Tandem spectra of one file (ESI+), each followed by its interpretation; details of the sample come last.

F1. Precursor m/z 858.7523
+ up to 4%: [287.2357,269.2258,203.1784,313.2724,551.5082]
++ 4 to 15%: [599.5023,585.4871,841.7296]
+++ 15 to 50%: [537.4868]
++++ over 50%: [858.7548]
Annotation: Level 3: TG 51:4 | C54H96O6 | [M+NH4]+. Observed at 10.2 min.
Peak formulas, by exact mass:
- 203.1784 = C15H23+
- 269.2258 = C20H29+
- 287.2357 = C20H31O+
- 313.2724 = C19H37O3+
- 537.4868 = C34H65O4+
- 585.4871 = C38H65O4+
- 599.5023 = C39H67O4+
- 841.7296 = C54H97O6+ (NH3 lost)
- 858.7548 = precursor

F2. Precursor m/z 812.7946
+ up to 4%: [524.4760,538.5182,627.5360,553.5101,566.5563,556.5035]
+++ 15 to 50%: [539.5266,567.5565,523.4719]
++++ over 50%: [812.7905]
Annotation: No annotation. Observed at 10.3 min.

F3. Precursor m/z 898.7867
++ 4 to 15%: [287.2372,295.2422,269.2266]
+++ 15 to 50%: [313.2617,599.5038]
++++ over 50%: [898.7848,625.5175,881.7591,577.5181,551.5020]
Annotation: The ion is C57H104NO6+. Class: Glycerolipids. (p = 1.00). Observed at 10.3 min.
Peak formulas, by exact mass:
- 269.2266 = C20H29+
- 287.2372 = C20H31O+
- 295.2422 = C22H31+
- 551.5020 = C35H67O4+
- 577.5181 = C37H69O4+
- 599.5038 = C39H67O4+
- 625.5175 = C41H69O4+
- 881.7591 = C57H101O6+ (NH3 lost)
- 898.7848 = precursor

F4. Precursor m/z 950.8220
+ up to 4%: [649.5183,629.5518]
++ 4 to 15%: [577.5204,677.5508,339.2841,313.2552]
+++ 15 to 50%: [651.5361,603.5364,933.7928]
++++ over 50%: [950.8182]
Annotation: The ion is C61H108NO6+. Class: Glycerolipids. (p = 1.00). Observed at 10.4 min.
Peak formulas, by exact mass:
- 577.5204 = C37H69O4+
- 629.5518 = C41H73O4+
- 649.5183 = C43H69O4+
- 651.5361 = C43H71O4+
- 677.5508 = C45H73O4+
- 933.7928 = C61H105O6+ (NH3 lost)
- 950.8182 = precursor

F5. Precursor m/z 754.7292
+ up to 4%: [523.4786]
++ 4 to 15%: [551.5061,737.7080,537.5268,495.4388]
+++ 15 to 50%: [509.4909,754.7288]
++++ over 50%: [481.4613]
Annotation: Tentative composition C47H96NO5+. Observed at 10.4 min.
Peak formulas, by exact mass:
- 481.4613 = C31H61O3+
- 509.4909 = C33H65O3+
- 754.7288 = precursor

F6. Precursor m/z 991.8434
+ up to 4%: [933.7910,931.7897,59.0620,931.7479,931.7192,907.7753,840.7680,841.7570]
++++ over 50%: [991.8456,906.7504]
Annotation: The ion is C63H111N2O6+. Another ion of the same compound would help confirm this. (p = 0.94). Observed at 10.5 min.
Peak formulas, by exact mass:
- 906.7504 = C58H100NO6+ (C5H11N lost)
- 991.8456 = precursor

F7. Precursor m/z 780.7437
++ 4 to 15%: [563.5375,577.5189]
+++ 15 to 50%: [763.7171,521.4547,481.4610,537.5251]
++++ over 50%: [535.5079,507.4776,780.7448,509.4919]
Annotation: Likely formula C49H94O5 ([M+NH4]+, ion C49H98NO5+). Class: Glycerolipids. (p = 0.96). Observed at 10.5 min.
Peak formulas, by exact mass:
- 481.4610 = C31H61O3+
- 507.4776 = C33H63O3+
- 509.4919 = C33H65O3+
- 535.5079 = C35H67O3+
- 537.5251 = C35H69O3+
- 563.5375 = C37H71O3+
- 763.7171 = C49H95O5+ (NH3 lost)
- 780.7448 = precursor

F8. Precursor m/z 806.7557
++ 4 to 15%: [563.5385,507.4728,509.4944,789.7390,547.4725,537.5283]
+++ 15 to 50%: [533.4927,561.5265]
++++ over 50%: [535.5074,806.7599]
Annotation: Tentative composition C51H100NO5+. Observed at 10.5 min.
Peak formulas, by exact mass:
- 509.4944 = C33H65O3+
- 533.4927 = C35H65O3+
- 535.5074 = C35H67O3+
- 561.5265 = C37H69O3+
- 563.5385 = C37H71O3+
- 806.7599 = precursor

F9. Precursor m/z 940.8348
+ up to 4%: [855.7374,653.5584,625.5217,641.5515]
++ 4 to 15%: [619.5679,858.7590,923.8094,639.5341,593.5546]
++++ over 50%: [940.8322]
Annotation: The ion is C60H110NO6+. (p = 0.99). Observed at 10.7 min.
Peak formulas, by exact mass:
- 593.5546 = C41H71NO+•
- 625.5217 = C41H69O4+
- 639.5341 = C42H71O4+
- 641.5515 = C42H73O4+
- 923.8094 = C60H107O6+ (NH3 lost)
- 940.8322 = precursor

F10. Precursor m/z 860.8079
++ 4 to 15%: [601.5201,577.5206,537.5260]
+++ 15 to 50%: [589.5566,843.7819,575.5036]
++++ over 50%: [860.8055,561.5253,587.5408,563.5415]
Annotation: Likely formula C55H102O5 ([M+NH4]+, ion C55H106NO5+). Class: Glycerolipids. (p = 0.99). Observed at 10.7 min.
Peak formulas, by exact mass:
- 537.5260 = C35H69O3+
- 561.5253 = C37H69O3+
- 563.5415 = C37H71O3+
- 575.5036 = C37H67O4+
- 577.5206 = C37H69O4+
- 587.5408 = C39H71O3+
- 589.5566 = C39H73O3+
- 843.7819 = C55H103O5+ (NH3 lost)
- 860.8055 = precursor

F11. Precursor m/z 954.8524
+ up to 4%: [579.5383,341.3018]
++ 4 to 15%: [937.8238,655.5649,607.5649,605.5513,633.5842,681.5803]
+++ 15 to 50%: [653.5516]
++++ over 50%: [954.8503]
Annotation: The ion is C61H112NO6+. Class: Glycerolipids. (p = 1.00). Observed at 10.8 min.
Peak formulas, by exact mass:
- 579.5383 = C40H69NO+•
- 605.5513 = C39H73O4+
- 607.5649 = C39H75O4+
- 653.5516 = C43H73O4+
- 655.5649 = C43H75O4+
- 681.5803 = C45H77O4+
- 937.8238 = C61H109O6+ (NH3 lost)
- 954.8503 = precursor

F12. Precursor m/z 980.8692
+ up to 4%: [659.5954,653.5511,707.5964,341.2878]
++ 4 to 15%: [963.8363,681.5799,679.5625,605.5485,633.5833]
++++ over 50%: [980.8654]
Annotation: The ion is C63H114NO6+. Class: Glycerolipids. (p = 0.99). Observed at 10.8 min.
Peak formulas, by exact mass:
- 605.5485 = C39H73O4+
- 653.5511 = C43H73O4+
- 659.5954 = C43H79O4+
- 679.5625 = C45H75O4+
- 681.5799 = C45H77O4+
- 707.5964 = C47H79O4+
- 963.8363 = C63H111O6+ (NH3 lost)
- 980.8654 = precursor

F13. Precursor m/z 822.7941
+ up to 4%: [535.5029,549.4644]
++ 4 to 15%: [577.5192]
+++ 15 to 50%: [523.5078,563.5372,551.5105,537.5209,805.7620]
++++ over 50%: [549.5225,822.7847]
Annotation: Tentative composition C52H104NO5+. Observed at 10.8 min.
Peak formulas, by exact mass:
- 523.5078 = C34H67O3+
- 537.5209 = C35H69O3+
- 549.5225 = C36H69O3+
- 563.5372 = C37H71O3+
- 805.7620 = C52H101O5+ (NH3 lost)
- 822.7847 = precursor

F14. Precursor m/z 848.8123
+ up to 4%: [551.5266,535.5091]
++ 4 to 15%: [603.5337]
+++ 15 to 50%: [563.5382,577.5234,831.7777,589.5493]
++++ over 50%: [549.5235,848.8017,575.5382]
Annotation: Likely formula C54H102O5 ([M+NH4]+, ion C54H106NO5+). Class: Glycerolipids. (p = 0.97). Observed at 10.8 min.
Peak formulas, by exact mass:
- 549.5235 = C36H69O3+
- 563.5382 = C37H71O3+
- 575.5382 = C38H71O3+
- 831.7777 = C54H103O5+ (NH3 lost)
- 848.8017 = precursor

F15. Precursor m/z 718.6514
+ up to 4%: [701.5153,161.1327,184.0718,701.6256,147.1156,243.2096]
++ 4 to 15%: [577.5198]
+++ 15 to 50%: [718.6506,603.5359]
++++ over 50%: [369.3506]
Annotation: The ion is C49H84NO2+. Class: Steroids and steroid derivatives. (p = 1.00). Observed at 10.9 min.
Peak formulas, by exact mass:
- 369.3506 = C27H45+
- 577.5198 = C40H67NO+•
- 603.5359 = C42H69NO+•
- 718.6506 = precursor

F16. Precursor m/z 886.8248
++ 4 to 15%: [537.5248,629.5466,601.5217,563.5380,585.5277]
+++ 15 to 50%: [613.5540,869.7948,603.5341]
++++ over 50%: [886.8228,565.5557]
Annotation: Tentative composition C57H108NO5+. Observed at 10.9 min.
Peak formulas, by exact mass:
- 537.5248 = C35H69O3+
- 563.5380 = C37H71O3+
- 565.5557 = C37H73O3+
- 601.5217 = C39H69O4+
- 603.5341 = C39H71O4+
- 613.5540 = C41H73O3+
- 629.5466 = C41H73O4+
- 869.7948 = C57H105O5+ (NH3 lost)
- 886.8228 = precursor

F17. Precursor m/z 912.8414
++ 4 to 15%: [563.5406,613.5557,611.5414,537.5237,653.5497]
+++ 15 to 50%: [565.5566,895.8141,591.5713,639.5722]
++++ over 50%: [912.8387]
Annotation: Likely formula C59H106O5 ([M+NH4]+, ion C59H110NO5+). (p = 0.99). Observed at 10.9 min.
Peak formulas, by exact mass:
- 537.5237 = C35H69O3+
- 563.5406 = C37H71O3+
- 565.5566 = C37H73O3+
- 591.5713 = C39H75O3+
- 611.5414 = C41H71O3+
- 613.5557 = C41H73O3+
- 639.5722 = C43H75O3+
- 895.8141 = C59H107O5+ (NH3 lost)
- 912.8387 = precursor

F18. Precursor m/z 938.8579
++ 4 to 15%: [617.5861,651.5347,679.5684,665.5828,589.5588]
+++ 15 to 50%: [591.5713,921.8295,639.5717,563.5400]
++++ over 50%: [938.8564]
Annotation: Likely formula C61H108O5 ([M+NH4]+, ion C61H112NO5+). Class: Glycerolipids. (p = 0.99). Observed at 10.9 min.
Peak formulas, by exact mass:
- 563.5400 = C37H71O3+
- 589.5588 = C42H71N+•
- 591.5713 = C39H75O3+
- 617.5861 = C41H77O3+
- 639.5717 = C43H75O3+
- 665.5828 = C45H77O3+
- 921.8295 = C61H109O5+ (NH3 lost)
- 938.8564 = precursor

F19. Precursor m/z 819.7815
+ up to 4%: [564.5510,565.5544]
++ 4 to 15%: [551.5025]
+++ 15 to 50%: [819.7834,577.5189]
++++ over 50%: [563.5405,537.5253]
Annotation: Likely formula C53H102O5 ([M+H]+, ion C53H103O5+). Class: Glycerolipids. (p = 0.98). Observed at 10.9 min.
Peak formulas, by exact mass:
- 537.5253 = C35H69O3+
- 551.5025 = C35H67O4+
- 563.5405 = C37H71O3+
- 577.5189 = C37H69O4+
- 819.7834 = precursor

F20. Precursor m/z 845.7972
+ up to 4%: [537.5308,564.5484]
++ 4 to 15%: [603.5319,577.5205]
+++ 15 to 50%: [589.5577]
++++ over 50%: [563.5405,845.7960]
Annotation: Tentative composition C55H105O5+. Observed at 10.9 min.
Peak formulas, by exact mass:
- 563.5405 = C37H71O3+
- 577.5205 = C37H69O4+
- 589.5577 = C39H73O3+
- 603.5319 = C39H71O4+
- 845.7960 = precursor

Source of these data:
Study design: Macrophages from wild type and RAGE knockout mice were left untreated or exposed to BSA control, palmitate plus oleate, or conditioned media from adipocytes treated with BSA or palmitate plus oleate. The study examines how fatty acids and genotype affect macrophage lipid levels, with 4 replicates per group.
Sample metadata: method: QTOF positive mode; run type: pooled QC
Dataset: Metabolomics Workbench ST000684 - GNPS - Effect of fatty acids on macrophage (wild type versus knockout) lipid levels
